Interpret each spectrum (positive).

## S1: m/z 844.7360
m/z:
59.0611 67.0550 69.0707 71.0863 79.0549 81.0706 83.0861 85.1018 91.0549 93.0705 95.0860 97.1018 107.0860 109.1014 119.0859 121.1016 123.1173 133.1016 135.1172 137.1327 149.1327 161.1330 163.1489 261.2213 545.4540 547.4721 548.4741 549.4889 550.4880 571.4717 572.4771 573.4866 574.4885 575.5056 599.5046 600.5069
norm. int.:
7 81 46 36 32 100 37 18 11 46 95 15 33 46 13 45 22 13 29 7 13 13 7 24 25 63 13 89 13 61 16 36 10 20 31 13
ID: [M+NH4]+ of TG 50:4, C53H94O6 (rule-based lipid annotation). It comes off at 753 s.
Peak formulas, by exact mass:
- 599.5046 = C39H67O4+
- 575.5056 = C37H67O4+
- 573.4866 = C37H65O4+
- 571.4717 = C37H63O4+
- 550.4880 = C34H64NO4+
- 549.4889 = C35H65O4+
- 547.4721 = C35H63O4+
- 261.2213 = C18H29O+
- 163.1489 = C12H19+
- 161.1330 = C12H17+
- 149.1327 = C11H17+
- 137.1327 = C10H17+
- 135.1172 = C10H15+
- 133.1016 = C10H13+
- 123.1173 = C9H15+
- 121.1016 = C9H13+
- 119.0859 = C9H11+
- 109.1014 = C8H13+
- 107.0860 = C8H11+
- 97.1018 = C7H13+
- 95.0860 = C7H11+
- 93.0705 = C7H9+
- 91.0549 = C7H7+
- 85.1018 = C6H13+
- 83.0861 = C6H11+
- 81.0706 = C6H9+
- 79.0549 = C6H7+
- 71.0863 = C5H11+
- 69.0707 = C5H9+
- 67.0550 = C5H7+

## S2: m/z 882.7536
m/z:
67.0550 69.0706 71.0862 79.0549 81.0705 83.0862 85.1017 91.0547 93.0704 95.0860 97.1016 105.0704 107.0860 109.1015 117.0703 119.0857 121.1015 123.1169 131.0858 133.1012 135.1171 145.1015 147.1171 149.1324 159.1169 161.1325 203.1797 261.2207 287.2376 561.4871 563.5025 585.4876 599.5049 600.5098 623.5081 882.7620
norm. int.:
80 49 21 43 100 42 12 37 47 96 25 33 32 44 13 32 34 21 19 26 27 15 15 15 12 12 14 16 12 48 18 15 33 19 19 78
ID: Lipid: TG 53:6 (C56H96O6, [M+NH4]+). It comes off at 754 s.
Peak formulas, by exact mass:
- 882.7620 = C56H100NO6+ precursor
- 623.5081 = C41H67O4+
- 600.5098 = C39H68O4+•
- 599.5049 = C39H67O4+
- 585.4876 = C38H65O4+
- 563.5025 = C36H67O4+
- 561.4871 = C36H65O4+
- 287.2376 = C20H31O+
- 261.2207 = C18H29O+
- 203.1797 = C15H23+
- 161.1325 = C12H17+
- 159.1169 = C12H15+
- 149.1324 = C11H17+
- 147.1171 = C11H15+
- 145.1015 = C11H13+
- 135.1171 = C10H15+
- 133.1012 = C10H13+
- 131.0858 = C10H11+
- 123.1169 = C9H15+
- 121.1015 = C9H13+
- 119.0857 = C9H11+
- 117.0703 = C9H9+
- 109.1015 = C8H13+
- 107.0860 = C8H11+
- 105.0704 = C8H9+
- 97.1016 = C7H13+
- 95.0860 = C7H11+
- 93.0704 = C7H9+
- 91.0547 = C7H7+
- 85.1017 = C6H13+
- 83.0862 = C6H11+
- 81.0705 = C6H9+
- 79.0549 = C6H7+
- 71.0862 = C5H11+
- 69.0706 = C5H9+
- 67.0550 = C5H7+

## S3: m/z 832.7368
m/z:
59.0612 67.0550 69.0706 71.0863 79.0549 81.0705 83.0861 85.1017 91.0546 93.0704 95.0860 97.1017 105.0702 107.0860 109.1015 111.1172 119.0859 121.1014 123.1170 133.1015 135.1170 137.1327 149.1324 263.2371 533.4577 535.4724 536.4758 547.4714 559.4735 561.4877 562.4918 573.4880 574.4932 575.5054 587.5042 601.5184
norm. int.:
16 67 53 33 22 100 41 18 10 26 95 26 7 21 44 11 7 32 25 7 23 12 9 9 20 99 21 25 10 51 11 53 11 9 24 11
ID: Lipid: TG 49:3 (C52H94O6, [M+NH4]+). It comes off at 755 s.
Peak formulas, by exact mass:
- 601.5184 = C39H69O4+
- 587.5042 = C38H67O4+
- 575.5054 = C37H67O4+
- 573.4880 = C37H65O4+
- 561.4877 = C36H65O4+
- 559.4735 = C36H63O4+
- 547.4714 = C35H63O4+
- 535.4724 = C34H63O4+
- 533.4577 = C34H61O4+
- 263.2371 = C18H31O+
- 149.1324 = C11H17+
- 137.1327 = C10H17+
- 135.1170 = C10H15+
- 133.1015 = C10H13+
- 123.1170 = C9H15+
- 121.1014 = C9H13+
- 119.0859 = C9H11+
- 111.1172 = C8H15+
- 109.1015 = C8H13+
- 107.0860 = C8H11+
- 105.0702 = C8H9+
- 97.1017 = C7H13+
- 95.0860 = C7H11+
- 93.0704 = C7H9+
- 91.0546 = C7H7+
- 85.1017 = C6H13+
- 83.0861 = C6H11+
- 81.0705 = C6H9+
- 79.0549 = C6H7+
- 71.0863 = C5H11+
- 69.0706 = C5H9+
- 67.0550 = C5H7+

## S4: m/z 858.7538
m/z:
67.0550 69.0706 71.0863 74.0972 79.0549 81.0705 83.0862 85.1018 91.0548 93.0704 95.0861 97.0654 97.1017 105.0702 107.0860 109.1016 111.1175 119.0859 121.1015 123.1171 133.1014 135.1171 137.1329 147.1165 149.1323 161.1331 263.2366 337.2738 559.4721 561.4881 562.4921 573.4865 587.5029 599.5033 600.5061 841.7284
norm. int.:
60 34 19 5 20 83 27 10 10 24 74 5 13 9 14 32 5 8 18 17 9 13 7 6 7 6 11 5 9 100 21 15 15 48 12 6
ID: Lipid: TG 51:4 (C54H96O6, [M+NH4]+). Sum composition; the individual chains are not resolved. It comes off at 756 s.
Peak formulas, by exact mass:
- 841.7284 = C54H97O6+ (NH3 lost)
- 599.5033 = C39H67O4+
- 587.5029 = C38H67O4+
- 573.4865 = C37H65O4+
- 561.4881 = C36H65O4+
- 559.4721 = C36H63O4+
- 337.2738 = C21H37O3+
- 263.2366 = C18H31O+
- 161.1331 = C12H17+
- 149.1323 = C11H17+
- 147.1165 = C11H15+
- 137.1329 = C10H17+
- 135.1171 = C10H15+
- 133.1014 = C10H13+
- 123.1171 = C9H15+
- 121.1015 = C9H13+
- 119.0859 = C9H11+
- 111.1175 = C8H15+
- 109.1016 = C8H13+
- 107.0860 = C8H11+
- 105.0702 = C8H9+
- 97.1017 = C7H13+
- 97.0654 = C6H9O+
- 95.0861 = C7H11+
- 93.0704 = C7H9+
- 91.0548 = C7H7+
- 85.1018 = C6H13+
- 83.0862 = C6H11+
- 81.0705 = C6H9+
- 79.0549 = C6H7+
- 74.0972 = C4H12N+
- 71.0863 = C5H11+
- 69.0706 = C5H9+
- 67.0550 = C5H7+

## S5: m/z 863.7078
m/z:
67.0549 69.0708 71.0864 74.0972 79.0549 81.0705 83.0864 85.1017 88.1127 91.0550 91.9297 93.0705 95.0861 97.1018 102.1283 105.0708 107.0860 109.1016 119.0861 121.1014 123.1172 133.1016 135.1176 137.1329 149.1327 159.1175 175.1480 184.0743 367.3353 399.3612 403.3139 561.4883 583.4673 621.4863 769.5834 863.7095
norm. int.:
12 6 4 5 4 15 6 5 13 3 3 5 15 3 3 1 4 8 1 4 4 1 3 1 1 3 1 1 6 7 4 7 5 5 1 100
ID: Best ion formula, uncertain: C54H96NaO6+. It comes off at 758 s.
Peak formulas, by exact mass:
- 863.7095 = C54H96NaO6+ precursor
- 621.4863 = C39H66NaO4+
- 175.1480 = C13H19+
- 159.1175 = C12H15+
- 149.1327 = C11H17+
- 137.1329 = C10H17+
- 135.1176 = C10H15+
- 133.1016 = C10H13+
- 123.1172 = C9H15+
- 121.1014 = C9H13+
- 119.0861 = C9H11+
- 109.1016 = C8H13+
- 107.0860 = C8H11+
- 105.0708 = C8H9+
- 97.1018 = C7H13+
- 95.0861 = C7H11+
- 93.0705 = C7H9+
- 91.0550 = C7H7+
- 85.1017 = C6H13+
- 83.0864 = C6H11+
- 81.0705 = C6H9+
- 79.0549 = C6H7+
- 71.0864 = C5H11+
- 69.0708 = C5H9+
- 67.0549 = C5H7+

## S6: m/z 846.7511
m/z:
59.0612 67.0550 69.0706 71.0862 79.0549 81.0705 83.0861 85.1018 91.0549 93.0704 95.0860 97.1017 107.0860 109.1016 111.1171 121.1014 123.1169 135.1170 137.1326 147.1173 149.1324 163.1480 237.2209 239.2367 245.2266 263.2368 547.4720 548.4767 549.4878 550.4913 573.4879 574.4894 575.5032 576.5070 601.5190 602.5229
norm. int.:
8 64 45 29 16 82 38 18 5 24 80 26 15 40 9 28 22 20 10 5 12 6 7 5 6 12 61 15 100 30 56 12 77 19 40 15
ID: Lipid: TG 50:3 (C53H96O6, [M+NH4]+). It comes off at 762 s.
Peak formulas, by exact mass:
- 601.5190 = C39H69O4+
- 575.5032 = C37H67O4+
- 573.4879 = C37H65O4+
- 549.4878 = C35H65O4+
- 547.4720 = C35H63O4+
- 263.2368 = C18H31O+
- 245.2266 = C18H29+
- 239.2367 = C16H31O+
- 237.2209 = C16H29O+
- 163.1480 = C12H19+
- 149.1324 = C11H17+
- 147.1173 = C11H15+
- 137.1326 = C10H17+
- 135.1170 = C10H15+
- 123.1169 = C9H15+
- 121.1014 = C9H13+
- 111.1171 = C8H15+
- 109.1016 = C8H13+
- 107.0860 = C8H11+
- 97.1017 = C7H13+
- 95.0860 = C7H11+
- 93.0704 = C7H9+
- 91.0549 = C7H7+
- 85.1018 = C6H13+
- 83.0861 = C6H11+
- 81.0705 = C6H9+
- 79.0549 = C6H7+
- 71.0862 = C5H11+
- 69.0706 = C5H9+
- 67.0550 = C5H7+

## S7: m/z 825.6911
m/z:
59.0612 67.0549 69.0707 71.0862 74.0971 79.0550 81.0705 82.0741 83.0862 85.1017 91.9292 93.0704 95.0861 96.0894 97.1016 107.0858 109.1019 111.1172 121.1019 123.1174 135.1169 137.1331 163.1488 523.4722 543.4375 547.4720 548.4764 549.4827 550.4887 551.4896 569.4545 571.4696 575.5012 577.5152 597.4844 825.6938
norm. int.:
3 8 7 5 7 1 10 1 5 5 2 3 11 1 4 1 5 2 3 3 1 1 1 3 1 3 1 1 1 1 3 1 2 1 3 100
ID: Likely formula C51H94O6 ([M+Na]+, ion C51H94NaO6+). Confidence 0.92. It comes off at 763 s.
Peak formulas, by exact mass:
- 825.6938 = C51H94NaO6+ precursor
- 597.4844 = C37H66NaO4+
- 577.5152 = C35H70NaO4+
- 575.5012 = C35H68NaO4+
- 571.4696 = C35H64NaO4+
- 569.4545 = C35H62NaO4+
- 543.4375 = C33H60NaO4+
- 163.1488 = C12H19+
- 137.1331 = C10H17+
- 135.1169 = C10H15+
- 123.1174 = C9H15+
- 121.1019 = C9H13+
- 111.1172 = C8H15+
- 109.1019 = C8H13+
- 107.0858 = C8H11+
- 97.1016 = C7H13+
- 95.0861 = C7H11+
- 93.0704 = C7H9+
- 85.1017 = C6H13+
- 83.0862 = C6H11+
- 81.0705 = C6H9+
- 79.0550 = C6H7+
- 71.0862 = C5H11+
- 69.0707 = C5H9+
- 67.0549 = C5H7+

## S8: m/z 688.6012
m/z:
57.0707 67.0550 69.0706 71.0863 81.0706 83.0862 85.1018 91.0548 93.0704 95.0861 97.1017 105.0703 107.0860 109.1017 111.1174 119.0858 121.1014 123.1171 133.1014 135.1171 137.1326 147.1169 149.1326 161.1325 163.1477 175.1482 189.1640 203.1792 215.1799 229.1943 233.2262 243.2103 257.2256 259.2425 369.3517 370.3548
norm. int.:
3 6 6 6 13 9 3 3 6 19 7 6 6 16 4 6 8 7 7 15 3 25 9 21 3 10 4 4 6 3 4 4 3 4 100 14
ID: Lipid: CE 20:5 (C47H74O2, [M+NH4]+). The chain is known only by its carbons and double bonds. It comes off at 765 s.
Peak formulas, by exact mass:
- 369.3517 = C27H45+
- 215.1799 = C16H23+
- 189.1640 = C14H21+
- 175.1482 = C13H19+
- 161.1325 = C12H17+
- 149.1326 = C11H17+
- 147.1169 = C11H15+
- 135.1171 = C10H15+
- 133.1014 = C10H13+
- 123.1171 = C9H15+
- 121.1014 = C9H13+
- 119.0858 = C9H11+
- 111.1174 = C8H15+
- 109.1017 = C8H13+
- 107.0860 = C8H11+
- 105.0703 = C8H9+
- 97.1017 = C7H13+
- 95.0861 = C7H11+
- 93.0704 = C7H9+
- 83.0862 = C6H11+
- 81.0706 = C6H9+
- 71.0863 = C5H11+
- 69.0706 = C5H9+
- 67.0550 = C5H7+

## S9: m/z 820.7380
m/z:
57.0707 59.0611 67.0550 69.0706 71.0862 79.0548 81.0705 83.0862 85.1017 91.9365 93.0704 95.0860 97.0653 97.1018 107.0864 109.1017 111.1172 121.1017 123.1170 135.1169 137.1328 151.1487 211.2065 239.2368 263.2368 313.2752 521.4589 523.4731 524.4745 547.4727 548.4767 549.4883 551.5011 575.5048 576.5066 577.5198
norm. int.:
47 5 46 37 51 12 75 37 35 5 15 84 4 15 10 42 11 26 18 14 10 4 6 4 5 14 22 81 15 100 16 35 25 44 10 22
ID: Lipid: TG 48:2 (C51H94O6, [M+NH4]+). Only the total of carbons and double bonds is known. It comes off at 768 s.
Peak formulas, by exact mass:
- 577.5198 = C37H69O4+
- 575.5048 = C37H67O4+
- 549.4883 = C35H65O4+
- 547.4727 = C35H63O4+
- 523.4731 = C33H63O4+
- 521.4589 = C33H61O4+
- 313.2752 = C19H37O3+
- 263.2368 = C18H31O+
- 239.2368 = C16H31O+
- 211.2065 = C14H27O+
- 151.1487 = C11H19+
- 137.1328 = C10H17+
- 135.1169 = C10H15+
- 123.1170 = C9H15+
- 121.1017 = C9H13+
- 111.1172 = C8H15+
- 109.1017 = C8H13+
- 107.0864 = C8H11+
- 97.1018 = C7H13+
- 97.0653 = C6H9O+
- 95.0860 = C7H11+
- 93.0704 = C7H9+
- 85.1017 = C6H13+
- 83.0862 = C6H11+
- 81.0705 = C6H9+
- 79.0548 = C6H7+
- 71.0862 = C5H11+
- 69.0706 = C5H9+
- 67.0550 = C5H7+
- 57.0707 = C4H9+

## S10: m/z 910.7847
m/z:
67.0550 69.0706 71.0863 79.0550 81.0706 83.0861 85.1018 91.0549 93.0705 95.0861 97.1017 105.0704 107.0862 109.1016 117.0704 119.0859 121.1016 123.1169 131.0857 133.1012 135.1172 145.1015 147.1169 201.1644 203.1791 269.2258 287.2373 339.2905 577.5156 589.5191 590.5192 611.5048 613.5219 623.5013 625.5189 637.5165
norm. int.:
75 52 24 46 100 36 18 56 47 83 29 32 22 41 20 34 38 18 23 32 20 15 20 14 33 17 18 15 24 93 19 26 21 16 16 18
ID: Lipid: TG 55:6 (C58H100O6, [M+NH4]+). Only the total of carbons and double bonds is known. It comes off at 769 s.
Peak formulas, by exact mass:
- 625.5189 = C41H69O4+
- 623.5013 = C41H67O4+
- 613.5219 = C40H69O4+
- 611.5048 = C40H67O4+
- 590.5192 = C37H68NO4+
- 589.5191 = C38H69O4+
- 339.2905 = C21H39O3+
- 287.2373 = C20H31O+
- 269.2258 = C20H29+
- 203.1791 = C15H23+
- 201.1644 = C15H21+
- 147.1169 = C11H15+
- 145.1015 = C11H13+
- 135.1172 = C10H15+
- 133.1012 = C10H13+
- 131.0857 = C10H11+
- 123.1169 = C9H15+
- 121.1016 = C9H13+
- 119.0859 = C9H11+
- 117.0704 = C9H9+
- 109.1016 = C8H13+
- 107.0862 = C8H11+
- 105.0704 = C8H9+
- 97.1017 = C7H13+
- 95.0861 = C7H11+
- 93.0705 = C7H9+
- 91.0549 = C7H7+
- 85.1018 = C6H13+
- 83.0861 = C6H11+
- 81.0706 = C6H9+
- 79.0550 = C6H7+
- 71.0863 = C5H11+
- 69.0706 = C5H9+
- 67.0550 = C5H7+

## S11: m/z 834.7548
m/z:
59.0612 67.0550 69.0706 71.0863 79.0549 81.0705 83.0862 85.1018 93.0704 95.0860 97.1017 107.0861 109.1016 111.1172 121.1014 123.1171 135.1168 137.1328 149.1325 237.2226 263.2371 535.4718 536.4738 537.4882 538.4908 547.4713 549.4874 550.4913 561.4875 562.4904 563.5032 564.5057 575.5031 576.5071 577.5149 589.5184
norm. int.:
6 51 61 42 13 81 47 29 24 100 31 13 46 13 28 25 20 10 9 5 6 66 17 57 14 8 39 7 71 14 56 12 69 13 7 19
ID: [M+NH4]+ of TG 49:2, C52H96O6 (rule-based lipid annotation). Only the total of carbons and double bonds is known. It comes off at 770 s.
Peak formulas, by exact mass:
- 589.5184 = C38H69O4+
- 575.5031 = C37H67O4+
- 563.5032 = C36H67O4+
- 561.4875 = C36H65O4+
- 549.4874 = C35H65O4+
- 547.4713 = C35H63O4+
- 537.4882 = C34H65O4+
- 535.4718 = C34H63O4+
- 263.2371 = C18H31O+
- 237.2226 = C16H29O+
- 149.1325 = C11H17+
- 137.1328 = C10H17+
- 135.1168 = C10H15+
- 123.1171 = C9H15+
- 121.1014 = C9H13+
- 111.1172 = C8H15+
- 109.1016 = C8H13+
- 107.0861 = C8H11+
- 97.1017 = C7H13+
- 95.0860 = C7H11+
- 93.0704 = C7H9+
- 85.1018 = C6H13+
- 83.0862 = C6H11+
- 81.0705 = C6H9+
- 79.0549 = C6H7+
- 71.0863 = C5H11+
- 69.0706 = C5H9+
- 67.0550 = C5H7+

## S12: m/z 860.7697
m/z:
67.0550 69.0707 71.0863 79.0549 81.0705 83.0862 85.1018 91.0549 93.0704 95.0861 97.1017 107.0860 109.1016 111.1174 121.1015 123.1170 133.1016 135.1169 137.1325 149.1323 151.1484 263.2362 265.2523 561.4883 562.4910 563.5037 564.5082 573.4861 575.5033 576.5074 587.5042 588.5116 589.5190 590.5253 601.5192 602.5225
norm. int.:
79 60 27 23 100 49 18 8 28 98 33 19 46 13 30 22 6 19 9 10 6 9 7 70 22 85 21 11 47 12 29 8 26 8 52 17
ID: Level 3: TG 51:3 | C54H98O6 | [M+NH4]+. It comes off at 770 s.
Peak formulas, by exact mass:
- 601.5192 = C39H69O4+
- 589.5190 = C38H69O4+
- 587.5042 = C38H67O4+
- 575.5033 = C37H67O4+
- 573.4861 = C37H65O4+
- 563.5037 = C36H67O4+
- 561.4883 = C36H65O4+
- 265.2523 = C18H33O+
- 263.2362 = C18H31O+
- 151.1484 = C11H19+
- 149.1323 = C11H17+
- 137.1325 = C10H17+
- 135.1169 = C10H15+
- 133.1016 = C10H13+
- 123.1170 = C9H15+
- 121.1015 = C9H13+
- 111.1174 = C8H15+
- 109.1016 = C8H13+
- 107.0860 = C8H11+
- 97.1017 = C7H13+
- 95.0861 = C7H11+
- 93.0704 = C7H9+
- 91.0549 = C7H7+
- 85.1018 = C6H13+
- 83.0862 = C6H11+
- 81.0705 = C6H9+
- 79.0549 = C6H7+
- 71.0863 = C5H11+
- 69.0707 = C5H9+
- 67.0550 = C5H7+

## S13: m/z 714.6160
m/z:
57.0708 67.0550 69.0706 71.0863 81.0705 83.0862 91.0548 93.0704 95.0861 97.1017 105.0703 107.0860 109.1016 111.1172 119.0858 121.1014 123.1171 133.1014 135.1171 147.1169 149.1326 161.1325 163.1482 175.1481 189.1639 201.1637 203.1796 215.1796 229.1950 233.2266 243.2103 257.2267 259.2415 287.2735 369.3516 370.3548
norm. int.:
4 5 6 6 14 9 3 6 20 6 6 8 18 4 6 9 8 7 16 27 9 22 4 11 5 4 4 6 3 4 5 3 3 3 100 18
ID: CE 22:6, C49H76O2, [M+NH4]+; cholesteryl ester by its class-specific fragments. Double-bond position and branching are not determined. It comes off at 771 s.
Peak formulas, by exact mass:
- 369.3516 = C27H45+
- 243.2103 = C18H27+
- 233.2266 = C17H29+
- 215.1796 = C16H23+
- 203.1796 = C15H23+
- 189.1639 = C14H21+
- 175.1481 = C13H19+
- 161.1325 = C12H17+
- 149.1326 = C11H17+
- 147.1169 = C11H15+
- 135.1171 = C10H15+
- 133.1014 = C10H13+
- 123.1171 = C9H15+
- 121.1014 = C9H13+
- 119.0858 = C9H11+
- 109.1016 = C8H13+
- 107.0860 = C8H11+
- 105.0703 = C8H9+
- 97.1017 = C7H13+
- 95.0861 = C7H11+
- 93.0704 = C7H9+
- 83.0862 = C6H11+
- 81.0705 = C6H9+
- 71.0863 = C5H11+
- 69.0706 = C5H9+
- 67.0550 = C5H7+

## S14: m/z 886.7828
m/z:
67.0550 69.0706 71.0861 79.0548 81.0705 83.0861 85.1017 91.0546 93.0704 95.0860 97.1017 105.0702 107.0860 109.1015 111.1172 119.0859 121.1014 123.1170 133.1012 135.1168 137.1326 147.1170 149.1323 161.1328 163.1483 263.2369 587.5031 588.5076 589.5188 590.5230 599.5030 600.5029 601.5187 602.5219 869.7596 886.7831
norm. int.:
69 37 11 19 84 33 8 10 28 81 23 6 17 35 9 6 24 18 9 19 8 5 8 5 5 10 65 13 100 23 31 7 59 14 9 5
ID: [M+NH4]+ of TG 53:4, C56H100O6 (rule-based lipid annotation). Sum composition; the individual chains are not resolved. It comes off at 773 s.
Peak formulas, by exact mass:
- 886.7831 = C56H104NO6+ precursor
- 869.7596 = C56H101O6+ (NH3 lost)
- 601.5187 = C39H69O4+
- 600.5029 = C38H66NO4+
- 599.5030 = C39H67O4+
- 589.5188 = C38H69O4+
- 587.5031 = C38H67O4+
- 263.2369 = C18H31O+
- 163.1483 = C12H19+
- 161.1328 = C12H17+
- 149.1323 = C11H17+
- 147.1170 = C11H15+
- 137.1326 = C10H17+
- 135.1168 = C10H15+
- 133.1012 = C10H13+
- 123.1170 = C9H15+
- 121.1014 = C9H13+
- 119.0859 = C9H11+
- 111.1172 = C8H15+
- 109.1015 = C8H13+
- 107.0860 = C8H11+
- 105.0702 = C8H9+
- 97.1017 = C7H13+
- 95.0860 = C7H11+
- 93.0704 = C7H9+
- 91.0546 = C7H7+
- 85.1017 = C6H13+
- 83.0861 = C6H11+
- 81.0705 = C6H9+
- 79.0548 = C6H7+
- 71.0861 = C5H11+
- 69.0706 = C5H9+
- 67.0550 = C5H7+

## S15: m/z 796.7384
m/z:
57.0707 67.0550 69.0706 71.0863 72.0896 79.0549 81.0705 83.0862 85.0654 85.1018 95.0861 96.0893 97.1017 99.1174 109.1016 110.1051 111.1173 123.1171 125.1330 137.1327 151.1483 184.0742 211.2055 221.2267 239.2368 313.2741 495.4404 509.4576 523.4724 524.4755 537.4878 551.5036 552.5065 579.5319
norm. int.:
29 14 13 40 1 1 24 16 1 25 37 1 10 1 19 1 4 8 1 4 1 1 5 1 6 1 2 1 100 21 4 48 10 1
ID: Level 3: TG 46:0 | C49H94O6 | [M+NH4]+. It comes off at 777 s.
Peak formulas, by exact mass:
- 551.5036 = C35H67O4+
- 523.4724 = C33H63O4+
- 239.2368 = C16H31O+
- 211.2055 = C14H27O+
- 137.1327 = C10H17+
- 123.1171 = C9H15+
- 111.1173 = C8H15+
- 109.1016 = C8H13+
- 97.1017 = C7H13+
- 95.0861 = C7H11+
- 85.1018 = C6H13+
- 83.0862 = C6H11+
- 81.0705 = C6H9+
- 71.0863 = C5H11+
- 69.0706 = C5H9+
- 67.0550 = C5H7+
- 57.0707 = C4H9+

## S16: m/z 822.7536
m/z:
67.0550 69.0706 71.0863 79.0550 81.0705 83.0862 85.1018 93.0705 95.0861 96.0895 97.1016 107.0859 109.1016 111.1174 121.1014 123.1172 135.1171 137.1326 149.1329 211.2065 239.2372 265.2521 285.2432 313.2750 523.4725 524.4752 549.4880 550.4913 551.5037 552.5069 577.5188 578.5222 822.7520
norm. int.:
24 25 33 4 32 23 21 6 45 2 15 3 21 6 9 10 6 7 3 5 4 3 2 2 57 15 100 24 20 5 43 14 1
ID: Level 3: TG 48:1 | C51H96O6 | [M+NH4]+. Only the total of carbons and double bonds is known. It comes off at 777 s.
Peak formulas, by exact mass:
- 822.7520 = C51H100NO6+ precursor
- 577.5188 = C37H69O4+
- 551.5037 = C35H67O4+
- 549.4880 = C35H65O4+
- 523.4725 = C33H63O4+
- 239.2372 = C16H31O+
- 211.2065 = C14H27O+
- 137.1326 = C10H17+
- 135.1171 = C10H15+
- 123.1172 = C9H15+
- 121.1014 = C9H13+
- 111.1174 = C8H15+
- 109.1016 = C8H13+
- 97.1016 = C7H13+
- 95.0861 = C7H11+
- 93.0705 = C7H9+
- 85.1018 = C6H13+
- 83.0862 = C6H11+
- 81.0705 = C6H9+
- 79.0550 = C6H7+
- 71.0863 = C5H11+
- 69.0706 = C5H9+
- 67.0550 = C5H7+

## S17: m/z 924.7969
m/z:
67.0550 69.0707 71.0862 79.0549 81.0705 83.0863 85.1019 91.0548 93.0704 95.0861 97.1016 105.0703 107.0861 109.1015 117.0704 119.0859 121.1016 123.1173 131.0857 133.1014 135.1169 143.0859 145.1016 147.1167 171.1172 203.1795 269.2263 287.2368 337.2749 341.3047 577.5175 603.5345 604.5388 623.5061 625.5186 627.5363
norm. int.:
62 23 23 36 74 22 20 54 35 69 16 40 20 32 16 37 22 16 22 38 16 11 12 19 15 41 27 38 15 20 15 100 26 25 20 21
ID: Lipid: TG 56:6 (C59H102O6, [M+NH4]+). Sum composition; the individual chains are not resolved. It comes off at 779 s.
Peak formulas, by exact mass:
- 627.5363 = C41H71O4+
- 625.5186 = C41H69O4+
- 623.5061 = C41H67O4+
- 603.5345 = C39H71O4+
- 577.5175 = C37H69O4+
- 341.3047 = C21H41O3+
- 337.2749 = C21H37O3+
- 287.2368 = C20H31O+
- 269.2263 = C20H29+
- 203.1795 = C15H23+
- 171.1172 = C13H15+
- 147.1167 = C11H15+
- 145.1016 = C11H13+
- 143.0859 = C11H11+
- 135.1169 = C10H15+
- 133.1014 = C10H13+
- 131.0857 = C10H11+
- 123.1173 = C9H15+
- 121.1016 = C9H13+
- 119.0859 = C9H11+
- 117.0704 = C9H9+
- 109.1015 = C8H13+
- 107.0861 = C8H11+
- 105.0703 = C8H9+
- 97.1016 = C7H13+
- 95.0861 = C7H11+
- 93.0704 = C7H9+
- 91.0548 = C7H7+
- 85.1019 = C6H13+
- 83.0863 = C6H11+
- 81.0705 = C6H9+
- 79.0549 = C6H7+
- 71.0862 = C5H11+
- 69.0707 = C5H9+
- 67.0550 = C5H7+

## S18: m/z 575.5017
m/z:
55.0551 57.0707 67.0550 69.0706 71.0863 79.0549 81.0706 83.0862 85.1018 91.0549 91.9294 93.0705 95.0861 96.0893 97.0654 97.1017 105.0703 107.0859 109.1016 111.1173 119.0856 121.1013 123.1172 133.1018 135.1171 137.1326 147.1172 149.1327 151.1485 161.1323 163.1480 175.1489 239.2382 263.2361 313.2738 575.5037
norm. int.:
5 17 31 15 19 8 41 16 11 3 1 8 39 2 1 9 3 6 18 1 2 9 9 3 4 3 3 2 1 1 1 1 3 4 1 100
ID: Composition C37H67O4+; not identified further. Class: Glycerolipids. Confidence 1.00. It comes off at 780 s.
Peak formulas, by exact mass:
- 575.5037 = C37H67O4+ precursor
- 263.2361 = C18H31O+
- 239.2382 = C16H31O+
- 149.1327 = C11H17+
- 147.1172 = C11H15+
- 137.1326 = C10H17+
- 135.1171 = C10H15+
- 133.1018 = C10H13+
- 123.1172 = C9H15+
- 121.1013 = C9H13+
- 119.0856 = C9H11+
- 109.1016 = C8H13+
- 107.0859 = C8H11+
- 105.0703 = C8H9+
- 97.1017 = C7H13+
- 95.0861 = C7H11+
- 93.0705 = C7H9+
- 91.0549 = C7H7+
- 85.1018 = C6H13+
- 83.0862 = C6H11+
- 81.0706 = C6H9+
- 79.0549 = C6H7+
- 71.0863 = C5H11+
- 69.0706 = C5H9+
- 67.0550 = C5H7+
- 57.0707 = C4H9+
- 55.0551 = C4H7+

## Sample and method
Run type: pooled QC
Title: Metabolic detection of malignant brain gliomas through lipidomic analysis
